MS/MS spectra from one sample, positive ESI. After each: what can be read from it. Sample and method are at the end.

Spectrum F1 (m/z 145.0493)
{71.0491, 282} C4H7O+ (loss of C2H2O3),{81.0334, 72} C5H5O+ (loss of CH2O2 + H2O),{84.9596, 56},{85.0284, 77} C4H5O2+ (loss of C2H4O2),{99.0439, 1000} C5H7O2+ (loss of CH2O2),{116.9659, 323},{121.9661, 153},{122.0188, 128},{127.0388, 316} C6H7O3+ (loss of H2O),{145.0497, 284} C6H9O4+ (precursor)
Assignment: The ion is C6H9O4+. Eluted at 209 s.

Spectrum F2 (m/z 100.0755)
{55.0181, 61} C3H3O+ (loss of C2H7N),{55.0545, 87} C4H7+ (loss of CH3NO),{56.0498, 114} C3H6N+ (loss of C2H4O),{58.0653, 58} C3H8N+ (loss of C2H2O),{58.9980, 100},{72.0444, 351} C3H6NO+ (loss of C2H4),{72.0808, 50} C4H10N+ (loss of CO),{77.0083, 94},{82.0136, 70},{100.0756, 1000} C5H10NO+ (precursor)
Assignment: The ion is C5H10NO+. Eluted at 209 s.

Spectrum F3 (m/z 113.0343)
{67.0543, 9},{69.0335, 6},{69.0448, 6},{70.0287, 274} C3H4NO+ (loss of HNCO),{71.9293, 12},{71.9401, 12},{95.0128, 7},{95.0239, 20} C4H3N2O+ (loss of H2O),{96.0079, 158} C4H2NO2+ (loss of NH3),{113.0344, 1000} C4H5N2O2+ (precursor)
Assignment: Ion C4H5N2O2+, likely [M+H]+ of C4H4N2O2; structure open. Eluted at 210 s.
Structure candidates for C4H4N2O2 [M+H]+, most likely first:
- Uracil, O=c1cc[nH]c(=O)[nH]1, p=0.30
- something else, p=0.70

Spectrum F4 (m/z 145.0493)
{71.0491, 294} C4H7O+ (loss of C2H2O3),{81.0334, 94} C5H5O+ (loss of CH2O2 + H2O),{84.9597, 60},{85.0283, 76} C4H5O2+ (loss of C2H4O2),{99.0439, 1000} C5H7O2+ (loss of CH2O2),{116.9659, 341},{121.9660, 126},{122.0193, 84},{127.0388, 315} C6H7O3+ (loss of H2O),{145.0497, 314} C6H9O4+ (precursor)
Assignment: The ion is C6H9O4+. Eluted at 215 s.

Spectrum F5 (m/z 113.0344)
{67.0543, 13},{70.0288, 273} C3H4NO+ (loss of HNCO),{71.9292, 10},{71.9402, 16},{72.9371, 8},{95.0127, 9},{95.0238, 21} C4H3N2O+ (loss of H2O),{95.0488, 11},{96.0079, 165} C4H2NO2+ (loss of NH3),{113.0344, 1000} C4H5N2O2+ (precursor)
Assignment: Ion C4H5N2O2+, likely [M+H]+ of C4H4N2O2; structure open. Eluted at 217 s.
Structure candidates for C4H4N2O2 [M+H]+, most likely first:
- Uracil, O=c1cc[nH]c(=O)[nH]1, p=0.31
- something else, p=0.69

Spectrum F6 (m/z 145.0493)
{71.0491, 245} C4H7O+ (loss of C2H2O3),{81.0334, 82} C5H5O+ (loss of CH2O2 + H2O),{84.9596, 51},{85.0283, 77} C4H5O2+ (loss of C2H4O2),{99.0439, 1000} C5H7O2+ (loss of CH2O2),{116.9660, 281},{121.9660, 132},{122.0189, 96},{127.0388, 307} C6H7O3+ (loss of H2O),{145.0494, 279} C6H9O4+ (precursor)
Assignment: The ion is C6H9O4+. Eluted at 221 s.

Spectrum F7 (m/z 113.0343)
{67.0543, 13},{69.0448, 9} C3H5N2+ (loss of CO2),{70.0287, 279} C3H4NO+ (loss of HNCO),{71.9293, 13},{71.9402, 16},{72.9370, 8},{95.0127, 12},{95.0238, 24} C4H3N2O+ (loss of H2O),{96.0079, 167} C4H2NO2+ (loss of NH3),{113.0344, 1000} C4H5N2O2+ (precursor)
Assignment: [M+H]+, C4H4N2O2, c1c[nH]c(=O)[nH]c1=O, Uracil [level 2]. Eluted at 223 s.

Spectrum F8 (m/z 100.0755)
{55.0545, 86} C4H7+ (loss of CH3NO),{56.0497, 99} C3H6N+ (loss of C2H4O),{58.0654, 56} C3H8N+ (loss of C2H2O),{58.9980, 111},{72.0444, 331} C3H6NO+ (loss of C2H4),{72.0807, 69} C4H10N+ (loss of CO),{77.0083, 85},{82.0137, 70},{82.0651, 77} C5H8N+ (loss of H2O),{100.0756, 1000} C5H10NO+ (precursor)
Assignment: The ion is C5H10NO+. Eluted at 224 s.

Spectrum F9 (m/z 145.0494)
{57.0338, 49} C3H5O+ (loss of C3H4O3),{71.0491, 263} C4H7O+ (loss of C2H2O3),{81.0334, 84} C5H5O+ (loss of CH2O2 + H2O),{85.0283, 108} C4H5O2+ (loss of C2H4O2),{99.0439, 1000} C5H7O2+ (loss of CH2O2),{116.9659, 224},{121.9660, 81},{122.0194, 59},{127.0387, 289} C6H7O3+ (loss of H2O),{145.0495, 353} C6H9O4+ (precursor)
Assignment: The ion is C6H9O4+. Eluted at 227 s.

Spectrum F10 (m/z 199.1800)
{62.9772, 31},{70.0650, 73} C4H8N+,{74.0963, 1000} C4H12N+,{83.0852, 45} C6H11+,{100.0757, 303} C5H10NO+ (loss of C6H13N),{116.0705, 77},{156.9965, 57},{171.0877, 41},{199.1803, 735} C11H23N2O+ (precursor)
Assignment: Ion C11H23N2O+, likely [M+H]+ of C11H22N2O; structure open. Eluted at 228 s.
Structure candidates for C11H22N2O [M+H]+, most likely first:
- 3-cyclohexyl-1,1-diethylurea, CCN(CC)C(=O)NC1CCCCC1, p=0.20
- something else, p=0.80

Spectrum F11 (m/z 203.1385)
{70.0652, 140} C4H8N+,{84.0807, 128} C5H10N+,{115.0866, 356} C5H11N2O+ (loss of C4H8O2),{126.0912, 235} C7H12NO+ (loss of C2H7NO2),{128.1069, 1000} C7H14NO+ (loss of C2H5NO2),{130.0860, 215} C6H12NO2+ (loss of C3H7NO),{157.1333, 369} C8H17N2O+ (loss of CH2O2),{185.1280, 141} C9H17N2O2+ (loss of H2O),{186.1121, 183} C9H16NO3+ (loss of NH3),{203.1388, 988} C9H19N2O3+ (precursor)
Assignment: Ion C9H19N2O3+, likely [M+H]+ of C9H18N2O3; structure open. Class: Carboxylic acids and derivatives. Eluted at 228 s.

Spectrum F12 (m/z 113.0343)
{67.0542, 14},{70.0287, 281} C3H4NO+ (loss of HNCO),{71.9292, 12},{71.9402, 21},{72.9371, 11},{95.0126, 14},{95.0236, 18} C4H3N2O+ (loss of H2O),{95.0491, 15},{96.0078, 164} C4H2NO2+ (loss of NH3),{113.0344, 1000} C4H5N2O2+ (precursor)
Assignment: Uracil, C4H4N2O2, [M+H]+, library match (level 2). SMILES O=c1cc[nH]c(=O)[nH]1. Eluted at 229 s.

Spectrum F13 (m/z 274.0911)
{81.0335, 98} C5H5O+,{84.0445, 70} C4H6NO+,{99.0439, 186} C5H7O2+,{117.0545, 351} C5H9O3+,{130.0498, 1000} C5H8NO3+,{210.0757, 165} C10H12NO4+ (loss of CH2O2 + H2O),{228.0866, 192} C10H14NO5+ (loss of CH2O2),{238.0704, 129} C11H12NO5+ (loss of 2 H2O),{256.0809, 132} C11H14NO6+ (loss of H2O),{274.0902, 298} C11H16NO7+ (precursor)
Assignment: The ion is C11H16NO7+. Class: Carboxylic acids and derivatives. Eluted at 231 s.

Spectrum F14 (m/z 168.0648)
{96.0442, 27},{105.9622, 27},{116.9660, 23},{122.0595, 128} C7H8NO+ (loss of CH2O2),{126.0549, 32},{139.9819, 21},{140.0708, 35},{150.0547, 1000} C8H8NO2+ (loss of H2O),{150.0906, 20},{168.0652, 644} C8H10NO3+ (precursor)
Assignment: Ion C8H10NO3+, likely [M+H]+ of C8H9NO3; structure open. Eluted at 231 s.

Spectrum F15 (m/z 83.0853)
{53.0389, 67} C4H5+ (loss of C2H6),{55.0545, 1000} C4H7+ (loss of C2H4),{71.0289, 148},{72.0278, 64},{80.0344, 52},{83.0852, 51} C6H11+ (precursor)
Assignment: The ion is C6H11+. Eluted at 232 s.
Structure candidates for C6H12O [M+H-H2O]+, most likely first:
- 3-Hexen-1-ol, CCC=CCCO, p=0.20
- 1-hexen-3-ol, C=CC(O)CCC, p=0.08
- Cyclohexanol, OC1CCCCC1, p=0.06
- something else, p=0.66

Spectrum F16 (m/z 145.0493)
{71.0491, 203} C4H7O+ (loss of C2H2O3),{81.0332, 92} C5H5O+ (loss of CH2O2 + H2O),{85.0283, 85} C4H5O2+ (loss of C2H4O2),{99.0439, 1000} C5H7O2+ (loss of CH2O2),{99.0916, 156},{116.9659, 254},{121.9661, 104},{122.0191, 75},{127.0387, 298} C6H7O3+ (loss of H2O),{145.0495, 299} C6H9O4+ (precursor)
Assignment: The ion is C6H9O4+. Eluted at 234 s.

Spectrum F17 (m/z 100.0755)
{55.0545, 89} C4H7+ (loss of CH3NO),{56.0499, 116} C3H6N+ (loss of C2H4O),{57.9350, 51},{58.0654, 218} C3H8N+ (loss of C2H2O),{58.9980, 65},{72.0444, 128} C3H6NO+ (loss of C2H4),{72.0808, 55} C4H10N+ (loss of CO),{77.0081, 73},{82.0650, 48} C5H8N+ (loss of H2O),{100.0756, 1000} C5H10NO+ (precursor)
Assignment: The ion is C5H10NO+. Eluted at 239 s.

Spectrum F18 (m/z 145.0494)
{71.0492, 268} C4H7O+ (loss of C2H2O3),{81.0334, 101} C5H5O+ (loss of CH2O2 + H2O),{84.9595, 45},{85.0283, 92} C4H5O2+ (loss of C2H4O2),{99.0440, 1000} C5H7O2+ (loss of CH2O2),{99.0916, 99},{116.9662, 296},{121.9660, 159},{127.0390, 310} C6H7O3+ (loss of H2O),{145.0495, 296} C6H9O4+ (precursor)
Assignment: The ion is C6H9O4+. Eluted at 240 s.

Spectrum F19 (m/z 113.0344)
{67.0542, 16},{69.0447, 15} C3H5N2+ (loss of CO2),{70.0288, 275} C3H4NO+ (loss of HNCO),{71.9292, 11},{71.9401, 15},{72.9371, 10},{95.0126, 15},{95.0238, 22} C4H3N2O+ (loss of H2O),{96.0079, 162} C4H2NO2+ (loss of NH3),{113.0344, 1000} C4H5N2O2+ (precursor)
Assignment: Uracil, C4H4N2O2, [M+H]+, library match (level 2). SMILES O=c1cc[nH]c(=O)[nH]1. Eluted at 242 s.

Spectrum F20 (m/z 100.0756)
{55.0545, 88} C4H7+ (loss of CH3NO),{56.0498, 111} C3H6N+ (loss of C2H4O),{57.9351, 68},{58.0654, 89} C3H8N+ (loss of C2H2O),{58.9981, 94},{72.0444, 82} C3H6NO+ (loss of C2H4),{72.0808, 74} C4H10N+ (loss of CO),{77.0083, 108},{82.0650, 50} C5H8N+ (loss of H2O),{100.0756, 1000} C5H10NO+ (precursor)
Assignment: The ion is C5H10NO+. Eluted at 246 s.

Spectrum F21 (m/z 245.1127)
{116.0707, 391} C5H10NO2+,{130.0855, 123} C6H12NO2+,{167.0812, 164} C8H11N2O2+ (loss of C2H6O3),{179.0814, 293} C9H11N2O2+ (loss of CH6O3),{181.0959, 127} C9H13N2O2+ (loss of CH2O2 + H2O),{186.1121, 123} C9H16NO3+ (loss of CHNO2),{197.0912, 126} C9H13N2O3+ (loss of CH4O2),{209.0919, 286} C10H13N2O3+ (loss of 2 H2O),{227.1022, 884} C10H15N2O4+ (loss of H2O),{245.1144, 1000} C10H17N2O5+ (precursor)
Assignment: The ion is C10H17N2O5+. Eluted at 246 s.
Structure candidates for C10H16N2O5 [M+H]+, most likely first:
- Glu-Pro, NC(CCC(=O)O)C(=O)N1CCCC1C(=O)O, p=0.24
- something else, p=0.76

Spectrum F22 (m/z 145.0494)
{71.0492, 263} C4H7O+ (loss of C2H2O3),{81.0334, 90} C5H5O+ (loss of CH2O2 + H2O),{85.0283, 82} C4H5O2+ (loss of C2H4O2),{99.0439, 1000} C5H7O2+ (loss of CH2O2),{99.0916, 82},{116.9660, 236},{121.9662, 136},{122.0193, 59},{127.0388, 348} C6H7O3+ (loss of H2O),{145.0494, 264} C6H9O4+ (precursor)
Assignment: The ion is C6H9O4+. Eluted at 246 s.

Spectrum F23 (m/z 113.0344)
{67.0543, 13},{69.0448, 12} C3H5N2+ (loss of CO2),{70.0288, 261} C3H4NO+ (loss of HNCO),{71.9401, 20},{72.9371, 14},{95.0128, 15},{95.0238, 19} C4H3N2O+ (loss of H2O),{95.0491, 14},{96.0079, 153} C4H2NO2+ (loss of NH3),{113.0345, 1000} C4H5N2O2+ (precursor)
Assignment: Ion C4H5N2O2+, likely [M+H]+ of C4H4N2O2; structure open. Eluted at 248 s.
Structure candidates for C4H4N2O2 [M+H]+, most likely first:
- Uracil, O=c1cc[nH]c(=O)[nH]1, p=0.38
- something else, p=0.62

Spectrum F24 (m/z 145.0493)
{71.0491, 262} C4H7O+ (loss of C2H2O3),{81.0336, 97} C5H5O+ (loss of CH2O2 + H2O),{85.0281, 84} C4H5O2+ (loss of C2H4O2),{99.0439, 1000} C5H7O2+ (loss of CH2O2),{99.0915, 68},{116.9659, 279},{121.9659, 146},{122.0189, 58},{127.0388, 302} C6H7O3+ (loss of H2O),{145.0494, 273} C6H9O4+ (precursor)
Assignment: The ion is C6H9O4+. Eluted at 253 s.

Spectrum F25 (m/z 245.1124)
{116.0704, 274} C5H10NO2+,{128.8846, 58},{130.0863, 63} C6H12NO2+,{167.0816, 307} C8H11N2O2+ (loss of C2H6O3),{179.0809, 198} C9H11N2O2+ (loss of CH6O3),{191.0402, 125},{191.0807, 109} C10H11N2O2+ (loss of 3 H2O),{209.0924, 290} C10H13N2O3+ (loss of 2 H2O),{227.1022, 610} C10H15N2O4+ (loss of H2O),{245.1136, 1000} C10H17N2O5+ (precursor)
Assignment: The ion is C10H17N2O5+. Eluted at 253 s.
Structure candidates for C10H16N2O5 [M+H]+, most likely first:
- Glu-Pro, NC(CCC(=O)O)C(=O)N1CCCC1C(=O)O, p=0.24
- something else, p=0.76

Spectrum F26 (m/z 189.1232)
{72.0808, 371} C4H10N+,{100.0757, 152} C5H10NO+ (loss of C3H7NO2),{101.0595, 101} C5H9O2+ (loss of C3H8N2O),{116.9844, 100},{118.0861, 1000} C5H12NO2+ (loss of C3H5NO),{142.0686, 94},{143.0722, 430},{143.0898, 98},{143.1178, 336} C7H15N2O+ (loss of CH2O2),{171.1203, 154}
Assignment: Ion C8H17N2O3+, likely [M+H]+ of C8H16N2O3; structure open. Class: Carboxylic acids and derivatives. Eluted at 253 s.
Structure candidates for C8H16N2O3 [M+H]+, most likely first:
- Ala-Val, CC(N)C(=O)NC(C(=O)O)C(C)C, p=0.25
- CCCC(NC(=O)C(C)N)C(=O)O, p=0.12
- something else, p=0.63

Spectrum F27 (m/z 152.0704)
{58.0653, 34},{59.0731, 40},{98.0236, 73} C4H4NO2+ (loss of C4H6),{106.0648, 65} C7H8N+ (loss of CH2O2),{107.9598, 111},{110.0239, 73} C5H4NO2+ (loss of C3H6),{110.0599, 344} C6H8NO+ (loss of C2H2O),{124.0755, 56} C7H10NO+ (loss of CO),{134.0598, 86} C8H8NO+ (loss of H2O),{152.0705, 1000} C8H10NO2+ (precursor)
Assignment: The ion is C8H10NO2+. Eluted at 254 s.
Structure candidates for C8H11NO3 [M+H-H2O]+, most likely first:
- 1-(2-hydroxy-2-methylpropyl)pyrrole-2,5-dione, CC(C)(O)CN1C(=O)C=CC1=O, p=0.16
- 1-(3-hydroxybutan-2-yl)pyrrole-2,5-dione, CC(O)C(C)N1C(=O)C=CC1=O, p=0.03
- something else, p=0.81

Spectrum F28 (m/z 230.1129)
{70.0652, 49} C4H8N+,{99.0441, 68} C5H7O2+,{158.0246, 28},{184.1080, 1000} C8H14N3O2+ (loss of CH2O2),{184.1320, 29},{194.1174, 26},{206.9787, 28},{212.1028, 63} C9H14N3O3+ (loss of H2O),{212.1274, 36},{230.1131, 692} C9H16N3O4+ (precursor)
Assignment: Ion C9H16N3O4+, likely [M+H]+ of C9H15N3O4; structure open. Class: Carboxylic acids and derivatives. Eluted at 255 s.

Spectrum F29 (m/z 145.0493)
{53.0389, 51} C4H5+ (loss of C2H4O4),{71.0491, 277} C4H7O+ (loss of C2H2O3),{81.0333, 93} C5H5O+ (loss of CH2O2 + H2O),{85.0282, 89} C4H5O2+ (loss of C2H4O2),{99.0439, 1000} C5H7O2+ (loss of CH2O2),{99.0916, 52},{116.9660, 224},{121.9659, 123},{127.0387, 300} C6H7O3+ (loss of H2O),{145.0495, 276} C6H9O4+ (precursor)
Assignment: The ion is C6H9O4+. Eluted at 259 s.

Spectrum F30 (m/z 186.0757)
{100.0755, 45} C5H10NO+ (loss of C3H2O3),{112.0756, 56} C6H10NO+ (loss of C2H2O3),{114.0549, 110} C5H8NO2+ (loss of C3H4O2),{126.0546, 102} C6H8NO2+ (loss of C2H4O2),{128.0703, 267} C6H10NO2+ (loss of C2H2O2),{130.0860, 51} C6H12NO2+ (loss of C2O2),{140.0704, 358} C7H10NO2+ (loss of CH2O2),{140.1069, 47},{158.0809, 889} C7H12NO3+ (loss of CO),{186.0758, 1000} C8H12NO4+ (precursor)
Assignment: The ion is C8H12NO4+. Eluted at 261 s.

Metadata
Sample origin: Homo sapiens
Treatment: vegan diet
Material: stool
Method: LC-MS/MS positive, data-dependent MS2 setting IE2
Extract: lyophilized
Study: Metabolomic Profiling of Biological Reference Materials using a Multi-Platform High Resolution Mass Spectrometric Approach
